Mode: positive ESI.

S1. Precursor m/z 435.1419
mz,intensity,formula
207.033,324,
208.017,412,
209.027,112,
210.015,100,
235.063,178,
237.060,75,
263.058,999,
264.060,116,
265.055,268,
279.052,107,
308.079,687,C14H15ClN3O3+
309.081,117,
310.076,173,
311.080,67,
336.076,63,C15H15ClN3O4+
366.084,607,C16H17ClN3O5+
367.087,105,
368.082,163,
ID: [M+H]+ of C20H23ClN4O5; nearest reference Cn1cc(C2=NC(C)(C(=O)NC(C(=O)O)C3CCCN3)CO2)c2c(O)cc(Cl)cc21, or a close isomer. Belongs to Carboxylic acids and derivatives. Retention 452 s.

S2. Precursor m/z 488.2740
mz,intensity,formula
176.993,79,C3H7NaO5P+
195.005,170,
325.273,553,
326.277,118,
365.264,102,C20H38NaO4+
427.221,211,C20H37NaO6P+
428.228,74,
445.232,999,C20H39NaO7P+
446.234,230,
447.239,63,
485.115,80,
ID: C22H44NNaO7P+; most likely C22H44NO7P as [M+Na]+. No structure assigned. Likely class: Glycerophospholipids. (p = 0.96). Retention 716 s.

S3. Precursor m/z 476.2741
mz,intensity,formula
176.994,47,
195.005,175,
313.273,524,C19H37O3+
314.276,134,
353.265,81,C19H38NaO4+
415.221,199,C19H37NaO6P+
416.224,54,
433.232,999,C19H39NaO7P+
434.235,288,
473.344,116,
ID: [M+Na]+ of C21H44NO7P. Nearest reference: LPE 16:0; the fit is partial. Retention 721 s.

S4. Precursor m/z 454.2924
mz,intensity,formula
155.012,70,
239.237,41,C16H31O+
282.279,232,C18H36NO+
283.282,49,
313.273,999,C19H37O3+
314.276,241,
ID: [M+H]+ of LPE 16:0, C21H44NO7P (rule-based lipid annotation). Branching and the place of the chain on the backbone are not determined. Retention 722 s.

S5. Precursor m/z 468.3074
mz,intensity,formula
155.013,41,
296.295,189,C19H38NO+
327.289,999,C20H39O3+
328.293,278,
465.232,43,
ID: Lipid: LPE 17:0 (C22H46NO7P, [M+H]+). Retention 737 s.

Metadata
Organism or sample type: Streptomyces
Instrument: Bruker maXis ESI Quadrupole TOF
Extract: methanol, solid phase extraction
Material: agar culture extract
Medium: YPM agar
Repository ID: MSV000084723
